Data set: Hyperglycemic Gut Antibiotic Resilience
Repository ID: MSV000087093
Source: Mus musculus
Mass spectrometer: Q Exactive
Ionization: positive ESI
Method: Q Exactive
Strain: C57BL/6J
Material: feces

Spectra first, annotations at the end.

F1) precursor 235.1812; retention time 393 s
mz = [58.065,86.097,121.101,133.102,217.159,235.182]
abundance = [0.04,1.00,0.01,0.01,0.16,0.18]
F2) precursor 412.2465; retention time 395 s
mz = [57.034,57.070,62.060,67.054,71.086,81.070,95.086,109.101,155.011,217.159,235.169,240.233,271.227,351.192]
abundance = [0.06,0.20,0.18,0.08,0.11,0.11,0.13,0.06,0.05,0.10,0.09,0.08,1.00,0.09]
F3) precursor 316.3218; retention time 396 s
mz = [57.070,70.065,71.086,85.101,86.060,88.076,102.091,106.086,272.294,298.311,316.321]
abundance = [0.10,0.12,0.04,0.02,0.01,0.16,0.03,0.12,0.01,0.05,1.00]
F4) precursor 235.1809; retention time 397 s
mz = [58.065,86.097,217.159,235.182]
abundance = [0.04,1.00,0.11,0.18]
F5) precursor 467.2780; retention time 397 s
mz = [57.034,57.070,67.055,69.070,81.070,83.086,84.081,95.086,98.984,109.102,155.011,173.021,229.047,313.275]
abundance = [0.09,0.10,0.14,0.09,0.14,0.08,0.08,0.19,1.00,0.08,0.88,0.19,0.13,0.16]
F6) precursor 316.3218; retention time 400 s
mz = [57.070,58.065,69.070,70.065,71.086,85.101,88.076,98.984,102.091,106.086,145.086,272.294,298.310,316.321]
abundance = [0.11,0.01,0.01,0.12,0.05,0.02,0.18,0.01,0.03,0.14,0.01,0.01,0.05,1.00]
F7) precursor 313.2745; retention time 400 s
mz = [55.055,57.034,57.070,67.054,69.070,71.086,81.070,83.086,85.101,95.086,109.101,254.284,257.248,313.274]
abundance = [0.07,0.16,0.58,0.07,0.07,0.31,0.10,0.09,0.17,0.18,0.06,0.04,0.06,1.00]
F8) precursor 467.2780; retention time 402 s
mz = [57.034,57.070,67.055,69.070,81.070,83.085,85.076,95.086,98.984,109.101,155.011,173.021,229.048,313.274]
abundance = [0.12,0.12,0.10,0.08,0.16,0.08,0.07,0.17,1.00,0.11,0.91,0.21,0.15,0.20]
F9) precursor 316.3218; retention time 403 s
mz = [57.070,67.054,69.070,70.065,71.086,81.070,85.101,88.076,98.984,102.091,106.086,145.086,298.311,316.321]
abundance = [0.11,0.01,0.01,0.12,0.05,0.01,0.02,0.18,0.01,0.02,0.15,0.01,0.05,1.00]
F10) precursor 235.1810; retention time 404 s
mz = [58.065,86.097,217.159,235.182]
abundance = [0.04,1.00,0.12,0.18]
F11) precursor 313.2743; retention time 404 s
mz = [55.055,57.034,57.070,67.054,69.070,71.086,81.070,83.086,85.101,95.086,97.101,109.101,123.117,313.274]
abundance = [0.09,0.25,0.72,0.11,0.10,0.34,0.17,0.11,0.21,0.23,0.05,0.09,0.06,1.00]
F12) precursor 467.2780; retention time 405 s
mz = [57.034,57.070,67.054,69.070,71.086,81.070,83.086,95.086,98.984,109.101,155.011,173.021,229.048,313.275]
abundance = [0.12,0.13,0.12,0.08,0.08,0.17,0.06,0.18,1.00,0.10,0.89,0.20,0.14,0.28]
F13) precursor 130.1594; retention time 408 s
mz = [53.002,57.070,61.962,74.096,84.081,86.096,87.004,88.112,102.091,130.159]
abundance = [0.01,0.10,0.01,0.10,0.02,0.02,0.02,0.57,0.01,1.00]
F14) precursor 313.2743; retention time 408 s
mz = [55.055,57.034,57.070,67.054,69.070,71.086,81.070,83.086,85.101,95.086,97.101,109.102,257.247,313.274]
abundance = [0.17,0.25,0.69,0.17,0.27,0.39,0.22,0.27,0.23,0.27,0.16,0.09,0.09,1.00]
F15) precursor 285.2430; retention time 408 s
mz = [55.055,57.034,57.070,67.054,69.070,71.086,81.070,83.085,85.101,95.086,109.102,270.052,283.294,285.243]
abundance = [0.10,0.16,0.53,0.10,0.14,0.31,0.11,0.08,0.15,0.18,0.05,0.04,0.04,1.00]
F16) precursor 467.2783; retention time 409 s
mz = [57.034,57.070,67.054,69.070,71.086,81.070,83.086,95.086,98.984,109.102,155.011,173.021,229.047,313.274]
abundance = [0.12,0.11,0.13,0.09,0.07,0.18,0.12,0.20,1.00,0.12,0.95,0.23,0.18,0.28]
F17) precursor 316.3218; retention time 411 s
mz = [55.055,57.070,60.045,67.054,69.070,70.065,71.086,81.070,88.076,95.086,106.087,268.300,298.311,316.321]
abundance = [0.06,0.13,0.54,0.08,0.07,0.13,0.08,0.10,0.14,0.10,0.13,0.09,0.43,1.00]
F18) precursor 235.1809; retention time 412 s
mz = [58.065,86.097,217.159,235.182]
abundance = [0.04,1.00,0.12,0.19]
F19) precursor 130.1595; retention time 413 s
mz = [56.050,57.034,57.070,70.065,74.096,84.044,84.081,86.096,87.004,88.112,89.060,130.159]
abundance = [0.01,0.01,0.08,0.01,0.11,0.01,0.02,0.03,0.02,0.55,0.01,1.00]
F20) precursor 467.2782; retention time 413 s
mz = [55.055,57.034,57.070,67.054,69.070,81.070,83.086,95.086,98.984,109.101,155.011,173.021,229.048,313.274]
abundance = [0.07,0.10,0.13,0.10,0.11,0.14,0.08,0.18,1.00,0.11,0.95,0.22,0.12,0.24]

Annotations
F1 (235.1812): C14H23N2O+; most likely C14H22N2O as [M+H]+. No structure assigned. Likely class: Benzene and substituted derivatives.
Peak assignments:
  m/z 86.097 C5H12N+
  m/z 235.182 C14H23N2O+ precursor
F2 (412.2465): [M+H]+ of LPE 13:0, C18H38NO7P (rule-based lipid annotation).
Peak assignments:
  m/z 57.034 C3H5O+
  m/z 57.070 C4H9+
  m/z 62.060 C2H8NO+
  m/z 67.054 C5H7+
  m/z 71.086 C5H11+
  m/z 81.070 C6H9+
  m/z 95.086 C7H11+
  m/z 109.101 C8H13+
  m/z 155.011 C3H8O5P+
  m/z 217.159 C15H21O+
  m/z 235.169 C15H23O2+
  m/z 240.233 C15H30NO+
  m/z 271.227 C16H31O3+
  m/z 351.192 C16H32O6P+
F3 (316.3218): The ion is C19H42NO2+.
Peak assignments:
  m/z 57.070 C4H9+
  m/z 71.086 C5H11+
  m/z 85.101 C6H13+
  m/z 272.294 C17H38NO+
  m/z 298.311 C19H40NO+
  m/z 316.321 C19H42NO2+ precursor
F4 (235.1809): C14H23N2O+; most likely C14H22N2O as [M+H]+. No structure assigned.
Ranked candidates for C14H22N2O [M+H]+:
  3-(diethylamino)-N-(2-methylphenyl)propanamide, CCN(CC)CCC(=O)Nc1ccccc1C: 0.04
  3-(diethylamino)-N-(4-methylphenyl)propanamide, CCN(CC)CCC(=O)Nc1ccc(C)cc1: 0.03
  2-(diethylamino)-N-(2,4-dimethylphenyl)acetamide, CCN(CC)CC(=O)Nc1ccc(C)cc1C: 0.03
  not listed: 0.90
Peak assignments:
  m/z 86.097 C5H12N+
  m/z 235.182 C14H23N2O+ precursor
F5 (467.2780): C22H44O8P+; most likely C22H43O8P as [M+H]+. No structure assigned. Likely class: Glycerophospholipids.
Peak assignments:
  m/z 57.034 C3H5O+
  m/z 57.070 C4H9+
  m/z 67.055 C5H7+
  m/z 69.070 C5H9+
  m/z 81.070 C6H9+
  m/z 83.086 C6H11+
  m/z 95.086 C7H11+
  m/z 98.984 H4O4P+
  m/z 109.102 C8H13+
  m/z 155.011 C3H8O5P+
  m/z 173.021 C3H10O6P+
  m/z 229.047 C6H14O7P+
  m/z 313.275 C19H37O3+
F6 (316.3218): The ion is C19H42NO2+.
Peak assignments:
  m/z 57.070 C4H9+
  m/z 71.086 C5H11+
  m/z 85.101 C6H13+
  m/z 298.310 C19H40NO+
  m/z 316.321 C19H42NO2+ precursor
F7 (313.2745): The ion is C19H37O3+. Likely class: Glycerolipids.
Peak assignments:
  m/z 55.055 C4H7+
  m/z 57.034 C3H5O+
  m/z 57.070 C4H9+
  m/z 67.054 C5H7+
  m/z 69.070 C5H9+
  m/z 71.086 C5H11+
  m/z 81.070 C6H9+
  m/z 83.086 C6H11+
  m/z 85.101 C6H13+
  m/z 95.086 C7H11+
  m/z 109.101 C8H13+
  m/z 257.248 C16H33O2+
  m/z 313.274 C19H37O3+ precursor
F8 (467.2780): C22H44O8P+; most likely C22H43O8P as [M+H]+. No structure assigned. Likely class: Glycerophospholipids.
Peak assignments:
  m/z 57.034 C3H5O+
  m/z 57.070 C4H9+
  m/z 67.055 C5H7+
  m/z 69.070 C5H9+
  m/z 81.070 C6H9+
  m/z 83.085 C6H11+
  m/z 95.086 C7H11+
  m/z 98.984 H4O4P+
  m/z 109.101 C8H13+
  m/z 155.011 C3H8O5P+
  m/z 173.021 C3H10O6P+
  m/z 229.048 C6H14O7P+
  m/z 313.274 C19H37O3+
F9 (316.3218): The ion is C19H42NO2+.
Peak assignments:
  m/z 57.070 C4H9+
  m/z 67.054 C5H7+
  m/z 71.086 C5H11+
  m/z 85.101 C6H13+
  m/z 298.311 C19H40NO+
  m/z 316.321 C19H42NO2+ precursor
F10 (235.1810): C14H23N2O+; most likely C14H22N2O as [M+H]+. No structure assigned.
Peak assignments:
  m/z 86.097 C5H12N+
  m/z 235.182 C14H23N2O+ precursor
F11 (313.2743): The ion is C19H37O3+. Likely class: Glycerolipids.
Peak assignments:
  m/z 55.055 C4H7+
  m/z 57.034 C3H5O+
  m/z 57.070 C4H9+
  m/z 67.054 C5H7+
  m/z 69.070 C5H9+
  m/z 71.086 C5H11+
  m/z 81.070 C6H9+
  m/z 83.086 C6H11+
  m/z 85.101 C6H13+
  m/z 95.086 C7H11+
  m/z 97.101 C7H13+
  m/z 109.101 C8H13+
  m/z 123.117 C9H15+
  m/z 313.274 C19H37O3+ precursor
F12 (467.2780): C22H44O8P+; most likely C22H43O8P as [M+H]+. No structure assigned. Likely class: Glycerophospholipids.
Peak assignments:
  m/z 57.034 C3H5O+
  m/z 57.070 C4H9+
  m/z 67.054 C5H7+
  m/z 69.070 C5H9+
  m/z 71.086 C5H11+
  m/z 81.070 C6H9+
  m/z 83.086 C6H11+
  m/z 95.086 C7H11+
  m/z 98.984 H4O4P+
  m/z 109.101 C8H13+
  m/z 155.011 C3H8O5P+
  m/z 173.021 C3H10O6P+
  m/z 229.048 C6H14O7P+
  m/z 313.275 C19H37O3+
F13 (130.1594): The ion is C8H20N+. Likely class: Organonitrogen compounds.
Peak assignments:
  m/z 57.070 C4H9+
  m/z 74.096 C4H12N+
  m/z 88.112 C5H14N+
  m/z 130.159 C8H20N+ precursor
F14 (313.2743): The ion is C19H37O3+. Likely class: Glycerolipids.
Peak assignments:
  m/z 55.055 C4H7+
  m/z 57.034 C3H5O+
  m/z 57.070 C4H9+
  m/z 67.054 C5H7+
  m/z 69.070 C5H9+
  m/z 71.086 C5H11+
  m/z 81.070 C6H9+
  m/z 83.086 C6H11+
  m/z 85.101 C6H13+
  m/z 95.086 C7H11+
  m/z 97.101 C7H13+
  m/z 109.102 C8H13+
  m/z 257.247 C16H33O2+
  m/z 313.274 C19H37O3+ precursor
F15 (285.2430): The ion is C17H33O3+. Likely class: Glycerolipids.
Peak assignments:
  m/z 55.055 C4H7+
  m/z 57.034 C3H5O+
  m/z 57.070 C4H9+
  m/z 67.054 C5H7+
  m/z 69.070 C5H9+
  m/z 71.086 C5H11+
  m/z 81.070 C6H9+
  m/z 83.085 C6H11+
  m/z 85.101 C6H13+
  m/z 95.086 C7H11+
  m/z 109.102 C8H13+
  m/z 285.243 C17H33O3+ precursor
F16 (467.2783): C22H44O8P+; most likely C22H43O8P as [M+H]+. No structure assigned. Likely class: Glycerophospholipids.
Peak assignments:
  m/z 57.034 C3H5O+
  m/z 57.070 C4H9+
  m/z 67.054 C5H7+
  m/z 69.070 C5H9+
  m/z 71.086 C5H11+
  m/z 81.070 C6H9+
  m/z 83.086 C6H11+
  m/z 95.086 C7H11+
  m/z 98.984 H4O4P+
  m/z 109.102 C8H13+
  m/z 155.011 C3H8O5P+
  m/z 173.021 C3H10O6P+
  m/z 229.047 C6H14O7P+
  m/z 313.274 C19H37O3+
F17 (316.3218): Level 3: related to SPB 17:1;O2, with +C2H6 (+30.0470 Da). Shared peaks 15, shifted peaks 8. Ion C19H42NO2+, neutral C19H41NO2. Treat the relationship as a lead only.
Peak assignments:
  m/z 55.055 C4H7+
  m/z 57.070 C4H9+
  m/z 60.045 C2H6NO+
  m/z 67.054 C5H7+
  m/z 69.070 C5H9+
  m/z 70.065 C4H8N+
  m/z 71.086 C5H11+
  m/z 81.070 C6H9+
  m/z 88.076 C4H10NO+
  m/z 95.086 C7H11+
  m/z 268.300 C18H38N+
  m/z 298.311 C19H40NO+
  m/z 316.321 C19H42NO2+ precursor
F18 (235.1809): C14H23N2O+; most likely C14H22N2O as [M+H]+. No structure assigned.
Ranked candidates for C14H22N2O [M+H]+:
  3-(diethylamino)-N-(2-methylphenyl)propanamide, CCN(CC)CCC(=O)Nc1ccccc1C: 0.05
  3-(diethylamino)-N-(4-methylphenyl)propanamide, CCN(CC)CCC(=O)Nc1ccc(C)cc1: 0.04
  2-(diethylamino)-N-(2,4-dimethylphenyl)acetamide, CCN(CC)CC(=O)Nc1ccc(C)cc1C: 0.04
  not listed: 0.87
Peak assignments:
  m/z 86.097 C5H12N+
  m/z 235.182 C14H23N2O+ precursor
F19 (130.1595): The ion is C8H20N+. Likely class: Organonitrogen compounds.
Peak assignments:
  m/z 57.070 C4H9+
  m/z 74.096 C4H12N+
  m/z 86.096 C5H12N+
  m/z 88.112 C5H14N+
  m/z 130.159 C8H20N+ precursor
F20 (467.2782): C22H44O8P+; most likely C22H43O8P as [M+H]+. No structure assigned. Likely class: Glycerophospholipids.
Peak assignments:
  m/z 55.055 C4H7+
  m/z 57.034 C3H5O+
  m/z 57.070 C4H9+
  m/z 67.054 C5H7+
  m/z 69.070 C5H9+
  m/z 81.070 C6H9+
  m/z 83.086 C6H11+
  m/z 95.086 C7H11+
  m/z 98.984 H4O4P+
  m/z 109.101 C8H13+
  m/z 155.011 C3H8O5P+
  m/z 173.021 C3H10O6P+
  m/z 229.048 C6H14O7P+
  m/z 313.274 C19H37O3+
